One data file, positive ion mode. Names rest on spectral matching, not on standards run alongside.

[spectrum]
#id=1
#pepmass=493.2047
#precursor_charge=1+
70.066 / 0.02
84.045 / 0.05 [C4H6NO+]
96.045 / 0.03
97.029 / 0.02
98.060 / 0.04 [C5H8NO+]
109.029 / 0.03
110.060 / 0.02
111.044 / 0.03
116.071 / 0.02
126.055 / 0.29 [C6H8NO2+]
127.039 / 0.02
127.059 / 0.02
138.055 / 1.00 [C7H8NO2+]
139.058 / 0.06
144.066 / 0.21 [C6H10NO3+]
152.071 / 0.02
168.066 / 0.39 [C8H10NO3+]
169.069 / 0.03
179.082 / 0.02
186.076 / 0.40 [C8H12NO4+]
187.079 / 0.02
204.087 / 0.83 [C8H14NO5+]
205.090 / 0.07
285.144 / 0.02
290.123 / 0.05 [C12H20NO7+]
330.167 / 0.02
474.152 / 0.02
476.166 / 0.02
Assignment: Likely formula C20H32N2O12 ([M+H]+, ion C20H33N2O12+). Likely class: Organooxygen compounds. Observed at 2.9 min.

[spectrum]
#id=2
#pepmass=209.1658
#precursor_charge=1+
69.071 / 0.09 [C5H9+]
70.066 / 0.04 [C4H8N+]
96.081 / 0.60 [C6H10N+]
97.085 / 0.04
101.060 / 0.17
113.108 / 0.27 [C6H13N2+ (loss of C6H8O)]
135.081 / 0.04 [C9H11O+ (loss of C3H10N2)]
136.076 / 0.03 [C8H10NO+ (loss of C4H11N)]
148.076 / 0.03
149.060 / 0.04
150.092 / 0.06 [C9H12NO+ (loss of C3H9N)]
162.091 / 0.04
163.075 / 0.04
164.071 / 0.03
164.107 / 0.05 [C10H14NO+ (loss of C2H7N)]
176.071 / 0.10
178.086 / 0.05
181.097 / 0.06
190.086 / 0.09
190.123 / 0.03
192.066 / 0.05
192.102 / 0.19
192.138 / 0.04 [C12H18NO+ (loss of NH3)]
194.081 / 0.04
196.024 / 0.03
207.136 / 0.04
207.149 / 0.04
209.165 / 1.00 [C12H21N2O+ (precursor)]
Assignment: Ion formula C12H21N2O+; adduct and structure open. Observed at 2.9 min.

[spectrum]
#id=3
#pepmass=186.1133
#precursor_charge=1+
69.034 / 0.05 [C4H5O+]
83.050 / 0.06 [C5H7O+]
84.960 / 0.05
85.065 / 0.09 [C5H9O+]
93.070 / 0.05 [C7H9+ (loss of C2H7NO3)]
98.061 / 0.05 [C5H8NO+ (loss of C4H8O2)]
99.045 / 0.07 [C5H7O2+ (loss of C4H9NO)]
109.065 / 0.05 [C7H9O+ (loss of C2H7NO2)]
111.044 / 0.08 [C6H7O2+ (loss of C3H9NO)]
111.081 / 0.40 [C7H11O+ (loss of C2H5NO2)]
113.060 / 0.08 [C6H9O2+ (loss of C3H7NO)]
124.076 / 0.07 [C7H10NO+ (loss of C2H6O2)]
125.060 / 0.14 [C7H9O2+ (loss of C2H7NO)]
126.055 / 0.16 [C6H8NO2+ (loss of C3H8O)]
126.092 / 0.06 [C7H12NO+ (loss of C2H4O2)]
127.039 / 0.09 [C6H7O3+ (loss of C3H9N)]
128.071 / 0.07 [C6H10NO2+ (loss of C3H6O)]
137.060 / 0.13 [C8H9O2+ (loss of CH7NO)]
138.055 / 0.18 [C7H8NO2+ (loss of C2H8O)]
142.086 / 0.08 [C7H12NO2+ (loss of C2H4O)]
144.066 / 0.12 [C6H10NO3+ (loss of C3H6)]
155.070 / 0.14 [C8H11O3+ (loss of CH5N)]
168.066 / 0.07
168.102 / 0.80 [C9H14NO2+ (loss of H2O)]
169.106 / 0.07
184.097 / 0.08
184.133 / 0.11
186.113 / 1.00 [C9H16NO3+ (precursor)]
Assignment: Ion formula C9H16NO3+; adduct and structure open. Observed at 2.9 min.

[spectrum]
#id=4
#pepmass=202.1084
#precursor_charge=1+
72.081 / 0.26 [C4H10N+]
83.050 / 0.47 [C5H7O+]
84.045 / 0.22 [C4H6NO+]
86.097 / 0.20 [C5H12N+]
98.061 / 0.11 [C5H8NO+]
99.045 / 0.14 [C5H7O2+]
101.060 / 0.20 [C5H9O2+]
110.060 / 0.21 [C6H8NO+ (loss of C3H8O3)]
111.044 / 0.69 [C6H7O2+ (loss of C3H9NO2)]
112.112 / 0.17 [C7H14N+ (loss of C2H2O4)]
125.060 / 0.12 [C7H9O2+ (loss of C2H7NO2)]
126.055 / 0.36 [C6H8NO2+ (loss of C3H8O2)]
126.092 / 0.17 [C7H12NO+ (loss of C2H4O3)]
128.071 / 1.00 [C6H10NO2+ (loss of C3H6O2)]
129.055 / 0.13 [C6H9O3+ (loss of C3H7NO)]
138.055 / 0.36 [C7H8NO2+ (loss of C2H8O2)]
140.071 / 0.11 [C7H10NO2+ (loss of C2H6O2)]
141.055 / 0.14 [C7H9O3+ (loss of C2H7NO)]
142.086 / 0.14 [C7H12NO2+ (loss of C2H4O2)]
144.066 / 0.12 [C6H10NO3+ (loss of C3H6O)]
152.071 / 0.14 [C8H10NO2+ (loss of CH6O2)]
154.086 / 0.21 [C8H12NO2+ (loss of CH4O2)]
155.070 / 0.11 [C8H11O3+ (loss of CH5NO)]
170.081 / 0.47 [C8H12NO3+ (loss of CH4O)]
175.087 / 0.40
184.097 / 0.20 [C9H14NO3+ (loss of H2O)]
200.237 / 0.13
202.108 / 0.31 [C9H16NO4+ (precursor)]
Assignment: Ion formula C9H16NO4+; adduct and structure open. Observed at 2.9 min.

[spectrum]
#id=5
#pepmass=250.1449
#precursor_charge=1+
88.040 / 0.23 [C3H6NO2+]
138.091 / 0.02
146.060 / 1.00 [C9H8NO+]
147.063 / 0.06
161.096 / 0.02
176.107 / 0.02
190.086 / 0.02
202.050 / 0.02
203.118 / 0.02
204.102 / 0.02
206.117 / 0.02
215.081 / 0.04
217.098 / 0.02
219.077 / 0.02
220.061 / 0.06
220.097 / 0.02
231.076 / 0.02
231.113 / 0.09
231.149 / 0.07
232.097 / 0.03
232.133 / 0.03
233.092 / 0.04
233.128 / 0.03
234.113 / 0.04
238.071 / 0.07
248.128 / 0.06
248.164 / 0.17
250.144 / 0.54 [C14H20NO3+ (precursor)]
Assignment: Ion formula C14H20NO3+; adduct and structure open. Observed at 2.9 min.

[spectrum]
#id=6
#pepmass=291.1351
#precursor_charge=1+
70.066 / 0.03 [C4H8N+]
86.097 / 0.03 [C5H12N+]
110.060 / 0.03 [C6H8NO+]
126.055 / 0.05 [C6H8NO2+]
136.062 / 0.03
136.076 / 0.04 [C8H10NO+]
138.055 / 0.11 [C7H8NO2+]
144.066 / 0.03 [C6H10NO3+]
168.066 / 0.03 [C8H10NO3+]
228.101 / 0.03 [C14H14NO2+ (loss of CH5NO2)]
229.133 / 0.04 [C14H17N2O+ (loss of CH2O3)]
230.117 / 0.03 [C14H16NO2+ (loss of CH3NO2)]
231.112 / 0.03 [C13H15N2O2+ (loss of C2H4O2)]
245.129 / 0.08 [C14H17N2O2+ (loss of CH2O2)]
246.112 / 0.07 [C14H16NO3+ (loss of CH3NO)]
247.107 / 0.03 [C13H15N2O3+ (loss of C2H4O)]
247.144 / 0.04 [C14H19N2O2+ (loss of CO2)]
273.124 / 0.21 [C15H17N2O3+ (loss of H2O)]
274.107 / 0.05 [C15H16NO4+ (loss of NH3)]
274.126 / 0.03
274.143 / 0.10
275.103 / 0.05 [C14H15N2O4+ (loss of CH4)]
275.139 / 0.06
289.118 / 0.07
289.154 / 0.13
289.175 / 0.08
289.191 / 0.03
291.134 / 1.00 [C15H19N2O4+ (precursor)]
Assignment: Ion formula C15H19N2O4+; adduct and structure open. Observed at 2.9 min.

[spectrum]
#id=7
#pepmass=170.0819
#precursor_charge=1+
81.071 / 0.09 [C6H9+ (loss of C2H3NO3)]
82.066 / 0.10 [C5H8N+ (loss of C3H4O3)]
83.050 / 0.28 [C5H7O+ (loss of C3H5NO2)]
84.045 / 0.18 [C4H6NO+ (loss of C4H6O2)]
86.061 / 0.09 [C4H8NO+ (loss of C4H4O2)]
89.072 / 0.08
98.061 / 0.09 [C5H8NO+ (loss of C3H4O2)]
109.029 / 0.10 [C6H5O2+ (loss of C2H7NO)]
109.065 / 0.18 [C7H9O+ (loss of CH3NO2)]
110.060 / 0.24 [C6H8NO+ (loss of C2H4O2)]
111.044 / 0.72 [C6H7O2+ (loss of C2H5NO)]
111.081 / 0.10 [C7H11O+ (loss of CHNO2)]
123.081 / 0.09
125.060 / 0.08 [C7H9O2+ (loss of CH3NO)]
126.055 / 0.12 [C6H8NO2+ (loss of C2H4O)]
128.071 / 1.00 [C6H10NO2+ (loss of C2H2O)]
128.951 / 0.44
130.008 / 0.10
130.967 / 0.13
137.023 / 0.08
141.055 / 0.19 [C7H9O3+ (loss of CH3N)]
146.961 / 0.11
148.977 / 0.10
152.071 / 0.14 [C8H10NO2+ (loss of H2O)]
168.066 / 0.10
168.102 / 0.30
168.138 / 0.09
170.081 / 0.28 [C8H12NO3+ (precursor)]
Assignment: Ion formula C8H12NO3+; adduct and structure open. Possibly an in-source product of scan 4. Observed at 2.9 min.

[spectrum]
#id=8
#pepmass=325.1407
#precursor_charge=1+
70.066 / 0.06 [C4H8N+]
84.081 / 0.07 [C5H10N+]
192.138 / 0.25 [C12H18NO+]
208.097 / 0.06 [C11H14NO3+]
220.097 / 0.07 [C12H14NO3+]
221.128 / 0.06 [C12H17N2O2+]
250.107 / 0.06 [C13H16NO4+ (loss of C2H5NO2)]
262.106 / 0.11 [C14H16NO4+ (loss of CH5NO2)]
263.139 / 0.06 [C14H19N2O3+ (loss of CH2O3)]
264.122 / 0.06
265.119 / 0.07 [C13H17N2O4+ (loss of C2H4O2)]
275.103 / 0.07 [C14H15N2O4+ (loss of CH6O2)]
279.135 / 0.09 [C14H19N2O4+ (loss of CH2O2)]
290.102 / 0.06 [C15H16NO5+ (loss of H2O + NH3)]
293.113 / 0.14 [C14H17N2O5+ (loss of CH4O)]
305.149 / 0.06
306.097 / 0.09
306.134 / 0.06
307.129 / 0.40 [C15H19N2O5+ (loss of H2O)]
308.112 / 0.14 [C15H18NO6+ (loss of NH3)]
308.131 / 0.06
308.149 / 0.06
309.108 / 0.06 [C14H17N2O6+ (loss of CH4)]
309.147 / 0.06
323.125 / 0.17
323.160 / 0.33
323.199 / 0.14
325.140 / 1.00 [C15H21N2O6+ (precursor)]
Assignment: Ion formula C15H21N2O6+; adduct and structure open. Observed at 2.9 min.

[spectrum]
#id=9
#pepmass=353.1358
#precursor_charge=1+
70.066 / 0.06 [C4H8N+]
85.029 / 0.06 [C4H5O2+]
88.076 / 0.17 [C4H10NO+]
98.060 / 0.06 [C5H8NO+]
102.056 / 0.06 [C4H8NO2+]
132.102 / 0.08 [C6H14NO2+]
136.076 / 0.07 [C8H10NO+]
142.086 / 0.11 [C7H12NO2+]
160.097 / 1.00 [C7H14NO3+]
161.101 / 0.07
174.113 / 0.28 [C8H16NO3+]
246.112 / 0.06 [C14H16NO3+]
290.101 / 0.06 [C15H16NO5+ (loss of CH5NO2)]
292.117 / 0.07 [C15H18NO5+ (loss of CH3NO2)]
293.115 / 0.07 [C14H17N2O5+ (loss of C2H4O2)]
307.131 / 0.07 [C15H19N2O5+ (loss of CH2O2)]
320.170 / 0.23
321.108 / 0.08 [C15H17N2O6+ (loss of CH4O)]
334.130 / 0.07
334.166 / 0.06
335.125 / 0.23 [C16H19N2O6+ (loss of H2O)]
335.161 / 0.08
336.106 / 0.12
336.145 / 0.06
337.141 / 0.08
351.155 / 0.23
351.195 / 0.13
353.135 / 0.55 [C16H21N2O7+ (precursor)]
Assignment: Ion formula C16H21N2O7+; adduct and structure open. Observed at 2.9 min.

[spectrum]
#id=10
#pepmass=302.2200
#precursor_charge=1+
60.056 / 0.07
70.066 / 0.37 [C4H8N+]
83.050 / 0.03 [C5H7O+]
84.081 / 0.02 [C5H10N+]
86.097 / 0.07 [C5H12N+]
88.076 / 0.02 [C4H10NO+]
98.061 / 0.03 [C5H8NO+]
107.086 / 0.02 [C8H11+]
110.060 / 0.02 [C6H8NO+]
111.044 / 0.03 [C6H7O2+]
112.087 / 0.09 [C5H10N3+]
115.087 / 0.03 [C5H11N2O+]
138.055 / 0.02 [C7H8NO2+]
140.082 / 0.03 [C6H10N3O+]
146.118 / 0.03 [C7H16NO2+]
157.108 / 0.05 [C6H13N4O+]
180.066 / 0.03
194.081 / 0.02
208.061 / 0.02
225.171 / 0.02 [C11H21N4O+ (loss of C2H7NO2)]
226.144 / 0.03
240.087 / 0.03
242.186 / 0.06 [C12H24N3O2+ (loss of CH4N2O)]
243.170 / 0.09 [C12H23N2O3+ (loss of CH5N3)]
268.166 / 0.03
285.192 / 0.23 [C13H25N4O3+ (loss of NH3)]
286.195 / 0.03
302.219 / 1.00 [C13H28N5O3+ (precursor)]
Assignment: Likely formula C13H27N5O3 ([M+H]+, ion C13H28N5O3+). Likely class: Carboxylic acids and derivatives. Observed at 3.0 min.

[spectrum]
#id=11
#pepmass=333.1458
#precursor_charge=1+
72.082 / 0.03 [C4H10N+]
83.050 / 0.03 [C5H7O+]
84.045 / 0.03 [C4H6NO+]
86.097 / 0.07 [C5H12N+]
98.061 / 0.04 [C5H8NO+]
102.056 / 0.04 [C4H8NO2+]
110.060 / 0.04 [C6H8NO+]
111.044 / 0.03 [C6H7O2+]
116.071 / 0.04 [C5H10NO2+]
128.071 / 0.03 [C6H10NO2+]
129.102 / 0.06 [C6H13N2O+]
144.066 / 0.03 [C6H10NO3+]
152.071 / 0.03 [C8H10NO2+]
166.086 / 0.03 [C9H12NO2+]
167.070 / 0.03 [C9H11O3+]
273.124 / 0.04 [C15H17N2O3+ (loss of C2H4O2)]
289.120 / 0.05 [C15H17N2O4+ (loss of C2H4O)]
291.134 / 0.03 [C15H19N2O4+ (loss of C2H2O)]
301.119 / 0.05 [C16H17N2O4+ (loss of CH4O)]
303.155 / 0.03
315.134 / 0.54 [C17H19N2O4+ (loss of H2O)]
315.155 / 0.05
316.138 / 0.11
317.115 / 0.07 [C16H17N2O5+ (loss of CH4)]
317.150 / 0.06
331.132 / 0.03
331.167 / 0.08
333.145 / 1.00 [C17H21N2O5+ (precursor)]
Assignment: Tentative composition C17H21N2O5+. Observed at 3.0 min.

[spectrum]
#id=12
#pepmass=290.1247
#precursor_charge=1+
81.034 / 0.02
84.045 / 0.05 [C4H6NO+]
96.045 / 0.04 [C5H6NO+]
98.061 / 0.06 [C5H8NO+]
109.029 / 0.02
115.076 / 0.04
126.055 / 0.22 [C6H8NO2+]
127.039 / 0.03
136.062 / 0.07
138.055 / 1.00 [C7H8NO2+]
139.058 / 0.08
144.066 / 0.21 [C6H10NO3+]
166.123 / 0.02
168.066 / 0.23 [C8H10NO3+]
169.069 / 0.02
173.129 / 0.03
186.076 / 0.16 [C8H12NO4+]
201.123 / 0.02
230.117 / 0.02
245.128 / 0.02
246.112 / 0.02
259.108 / 0.02
271.072 / 0.03
273.123 / 0.03
274.107 / 0.02
288.159 / 0.07
288.195 / 0.02
290.122 / 0.06 [C12H20NO7+ (precursor)]
Assignment: Ion formula C12H20NO7+; adduct and structure open. Likely class: Organooxygen compounds. Observed at 3.1 min.
Chance of each structure for C12H19NO7 [M+H]+: 13% C=C(C)C(=O)OC1OC(CO)C(O)C(O)C1NC(C)=O | 4% CC(=O)N(C(=O)C1CC1)C1C(O)OC(CO)C(O)C1O (in silico) | 3% C=C(C)C(=O)OCC1OC(O)C(NC(C)=O)C(O)C1O | 80% other

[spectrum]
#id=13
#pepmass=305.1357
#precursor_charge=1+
84.045 / 0.34 [C4H6NO+]
98.061 / 0.33 [C5H8NO+]
102.055 / 0.77 [C4H8NO2+]
116.071 / 0.51 [C5H10NO2+]
136.039 / 0.16 [C7H6NO2+]
144.066 / 0.47 [C6H10NO3+]
158.081 / 0.13 [C7H12NO3+]
159.065 / 0.13 [C7H11O4+]
162.076 / 0.29 [C6H12NO4+]
176.092 / 1.00 [C7H14NO4+]
181.061 / 0.34
196.061 / 0.15 [C9H10NO4+]
199.071 / 0.31 [C8H11N2O4+]
213.087 / 0.26 [C9H13N2O4+ (loss of C3H8O3)]
227.103 / 0.15 [C10H15N2O4+ (loss of C2H6O3)]
231.098 / 0.21 [C9H15N2O5+ (loss of C3H6O2)]
240.087 / 0.14 [C11H14NO5+ (loss of CH7NO2)]
245.113 / 0.38 [C10H17N2O5+ (loss of C2H4O2)]
256.082 / 0.21 [C11H14NO6+ (loss of CH7NO)]
259.144 / 0.25
273.107 / 0.42 [C11H17N2O6+ (loss of CH4O)]
275.102 / 0.13 [C11H17NO7+•]
287.102 / 0.15
287.123 / 0.72 [C12H19N2O6+ (loss of H2O)]
288.122 / 0.20
289.119 / 0.25
303.134 / 0.42
303.170 / 0.38
Assignment: Likely formula C12H20N2O7 ([M+H]+, ion C12H21N2O7+). Likely class: Carboxylic acids and derivatives. Observed at 3.1 min.

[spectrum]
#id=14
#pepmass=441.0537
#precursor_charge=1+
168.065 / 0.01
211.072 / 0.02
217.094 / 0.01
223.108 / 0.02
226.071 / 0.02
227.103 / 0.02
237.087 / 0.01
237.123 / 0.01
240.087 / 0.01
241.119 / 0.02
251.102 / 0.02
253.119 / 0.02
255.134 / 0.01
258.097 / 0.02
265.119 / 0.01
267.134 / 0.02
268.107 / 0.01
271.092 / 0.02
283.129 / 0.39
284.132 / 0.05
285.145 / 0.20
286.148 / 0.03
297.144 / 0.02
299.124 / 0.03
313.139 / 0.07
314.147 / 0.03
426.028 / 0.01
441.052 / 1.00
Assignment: No confident match or formula. Observed at 3.1 min.

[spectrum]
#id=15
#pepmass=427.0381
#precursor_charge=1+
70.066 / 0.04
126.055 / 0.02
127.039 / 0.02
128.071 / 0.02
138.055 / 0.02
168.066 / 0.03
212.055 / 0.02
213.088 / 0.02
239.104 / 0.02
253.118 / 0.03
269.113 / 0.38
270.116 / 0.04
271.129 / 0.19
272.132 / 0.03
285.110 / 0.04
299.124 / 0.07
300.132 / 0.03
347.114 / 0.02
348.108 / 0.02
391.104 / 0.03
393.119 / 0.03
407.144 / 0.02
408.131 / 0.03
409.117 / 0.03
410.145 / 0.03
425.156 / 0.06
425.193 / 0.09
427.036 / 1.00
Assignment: Unknown. Observed at 3.1 min.

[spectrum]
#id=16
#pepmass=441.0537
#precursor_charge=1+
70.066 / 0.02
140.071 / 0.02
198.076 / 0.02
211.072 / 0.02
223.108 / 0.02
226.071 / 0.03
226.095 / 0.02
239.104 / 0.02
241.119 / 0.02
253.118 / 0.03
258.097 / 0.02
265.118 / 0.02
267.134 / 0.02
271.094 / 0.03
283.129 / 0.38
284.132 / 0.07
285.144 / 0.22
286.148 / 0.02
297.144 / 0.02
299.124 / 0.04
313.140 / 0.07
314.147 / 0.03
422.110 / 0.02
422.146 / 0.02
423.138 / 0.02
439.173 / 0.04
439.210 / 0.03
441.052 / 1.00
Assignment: No annotation. Observed at 3.2 min.

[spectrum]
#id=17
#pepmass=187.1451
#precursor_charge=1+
72.045 / 0.07 [C3H6NO+]
84.045 / 0.05 [C4H6NO+]
86.097 / 0.06 [C5H12N+]
95.050 / 0.08 [C6H7O+ (loss of C3H12N2O)]
99.045 / 0.07 [C5H7O2+ (loss of C4H12N2)]
109.102 / 0.07 [C8H13+ (loss of CH6N2O2)]
110.060 / 0.15 [C6H8NO+ (loss of C3H11NO)]
111.044 / 0.08
112.076 / 0.05 [C6H10NO+ (loss of C3H9NO)]
113.060 / 0.26 [C6H9O2+ (loss of C3H10N2)]
124.112 / 0.07 [C8H14N+ (loss of CH5NO2)]
126.055 / 0.13
127.039 / 0.11
128.071 / 0.08 [C6H10NO2+ (loss of C3H9N)]
138.055 / 0.06
143.086 / 0.05
144.066 / 0.06
152.107 / 0.08 [C9H14NO+ (loss of H2O + NH3)]
155.034 / 0.05
156.011 / 0.07
158.060 / 0.11
159.081 / 0.07
168.138 / 0.06
169.043 / 0.12
169.134 / 0.08 [C9H17N2O+ (loss of H2O)]
170.118 / 0.12 [C9H16NO2+ (loss of NH3)]
185.165 / 0.09
187.144 / 1.00 [C9H19N2O2+ (precursor)]
Assignment: Ion formula C9H19N2O2+; adduct and structure open. Observed at 3.2 min.

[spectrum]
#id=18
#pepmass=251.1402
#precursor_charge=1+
88.040 / 1.00 [C3H6NO2+]
120.081 / 0.10 [C8H10N+]
140.071 / 0.08 [C7H10NO2+]
146.060 / 0.13 [C9H8NO+]
164.071 / 0.21 [C9H10NO2+ (loss of C4H9NO)]
174.092 / 0.06 [C11H12NO+ (loss of C2H7NO2)]
176.107 / 0.07 [C11H14NO+ (loss of C2H5NO2)]
190.086 / 0.05 [C11H12NO2+ (loss of C2H7NO)]
190.123 / 0.04 [C12H16NO+ (loss of CH3NO2)]
203.118 / 0.05 [C12H15N2O+ (loss of CH4O2)]
206.117 / 0.07 [C12H16NO2+ (loss of CH3NO)]
215.082 / 0.11
215.118 / 0.05 [C13H15N2O+ (loss of 2 H2O)]
216.102 / 0.11 [C13H14NO2+ (loss of H2O + NH3)]
219.076 / 0.04
220.061 / 0.04
220.097 / 0.06 [C12H14NO3+ (loss of CH5N)]
231.113 / 0.64
232.098 / 0.04
232.116 / 0.33
232.133 / 0.06
233.092 / 0.36
233.128 / 0.20 [C13H17N2O2+ (loss of H2O)]
234.076 / 0.05
234.112 / 0.28 [C13H16NO3+ (loss of NH3)]
249.123 / 0.42
249.159 / 0.05
251.138 / 0.77 [C13H19N2O3+ (precursor)]
Assignment: Ion formula C13H19N2O3+; adduct and structure open. Observed at 3.2 min.

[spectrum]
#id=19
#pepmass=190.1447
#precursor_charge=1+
71.086 / 0.02
81.070 / 0.30 [C6H9+]
84.045 / 0.05 [C4H6NO+]
85.029 / 0.03 [C4H5O2+]
95.086 / 0.52 [C7H11+ (loss of C2H9NO3)]
96.089 / 0.03
98.060 / 0.09 [C5H8NO+ (loss of C4H12O2)]
98.097 / 0.05 [C6H12N+ (loss of C3H8O3)]
99.081 / 0.35 [C6H11O+ (loss of C3H9NO2)]
102.055 / 0.02
112.112 / 0.06 [C7H14N+ (loss of C2H6O3)]
123.081 / 0.24 [C8H11O+ (loss of CH9NO2)]
124.084 / 0.02
127.076 / 0.03 [C7H11O2+ (loss of C2H9NO)]
140.107 / 0.62 [C8H14NO+ (loss of CH6O2)]
141.091 / 0.02
141.110 / 0.05
145.101 / 0.03
149.024 / 0.04
155.107 / 0.25 [C9H15O2+ (loss of H2O + NH3)]
158.118 / 0.11 [C8H16NO2+ (loss of CH4O)]
159.065 / 0.02
160.076 / 0.03
162.055 / 0.09
172.133 / 0.17 [C9H18NO2+ (loss of H2O)]
173.081 / 0.03
173.117 / 0.16 [C9H17O3+ (loss of NH3)]
190.144 / 1.00 [C9H20NO3+ (precursor)]
Assignment: Ion formula C9H20NO3+; adduct and structure open. Observed at 3.2 min.

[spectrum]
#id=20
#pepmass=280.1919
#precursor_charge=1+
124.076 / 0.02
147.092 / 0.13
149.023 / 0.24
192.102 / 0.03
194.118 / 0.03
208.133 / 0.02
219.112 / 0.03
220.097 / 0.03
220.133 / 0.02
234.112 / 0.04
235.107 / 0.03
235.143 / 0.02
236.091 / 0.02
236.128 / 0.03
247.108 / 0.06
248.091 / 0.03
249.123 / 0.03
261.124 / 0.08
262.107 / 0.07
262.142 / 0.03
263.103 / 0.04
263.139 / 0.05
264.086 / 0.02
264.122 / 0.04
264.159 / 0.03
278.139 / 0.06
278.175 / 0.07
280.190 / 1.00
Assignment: Not annotated. Observed at 3.2 min.

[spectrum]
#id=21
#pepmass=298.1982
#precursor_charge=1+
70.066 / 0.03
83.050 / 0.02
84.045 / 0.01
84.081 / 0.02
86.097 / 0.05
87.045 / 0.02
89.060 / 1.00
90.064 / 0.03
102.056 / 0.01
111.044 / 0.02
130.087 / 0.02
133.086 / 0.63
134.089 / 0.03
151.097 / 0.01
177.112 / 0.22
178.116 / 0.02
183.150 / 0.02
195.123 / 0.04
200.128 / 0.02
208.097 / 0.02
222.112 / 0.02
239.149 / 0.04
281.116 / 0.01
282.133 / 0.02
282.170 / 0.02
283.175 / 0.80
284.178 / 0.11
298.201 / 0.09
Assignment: No annotation. Observed at 3.2 min.

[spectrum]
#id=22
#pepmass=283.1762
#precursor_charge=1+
87.045 / 0.02 [C4H7O2+]
89.060 / 1.00 [C4H9O2+ from *CCOCCO]
90.064 / 0.04
133.086 / 0.50 [C6H13O3+ from *CCOCCOCCO]
134.089 / 0.04
135.102 / 0.01
147.092 / 0.02
177.112 / 0.12 [C8H17O4+ from *CCOCCOCCOCCO]
192.102 / 0.01
194.118 / 0.01
195.123 / 0.02 [C8H19O5+ from *OCCOCCOCCOCCO]
222.113 / 0.02
236.092 / 0.01
238.108 / 0.02
239.150 / 0.02 [C10H23O6+ (loss of C2H4O)]
250.106 / 0.01
251.102 / 0.02
264.087 / 0.01
264.123 / 0.03
264.159 / 0.02
265.118 / 0.02
266.103 / 0.02
266.138 / 0.01
266.175 / 0.03
269.113 / 0.03
281.149 / 0.10
281.193 / 0.03
283.174 / 0.18 [C12H27O7+ (precursor)]
Assignment: C12H26O7, seen as [M+H]+. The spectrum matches Hexaethylene glycol, OCCOCCOCCOCCOCCOCCO (MSI level 2). Belongs to Organooxygen compounds. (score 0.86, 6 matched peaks) May be an in-source fragment of scan 21. Observed at 3.2 min.

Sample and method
Listed for the study as a whole: Synechococcus, environmental samples
Mass spectrometer: Q Exactive HF-X
Study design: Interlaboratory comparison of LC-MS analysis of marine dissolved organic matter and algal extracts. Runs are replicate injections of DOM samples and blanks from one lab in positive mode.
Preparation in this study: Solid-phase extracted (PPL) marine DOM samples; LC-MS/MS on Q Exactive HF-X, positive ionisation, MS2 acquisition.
Method: positive mode, MS2, Q Exactive HF-X
Dataset: DOM Interlab-LCMS 2021 - lab 18
MassIVE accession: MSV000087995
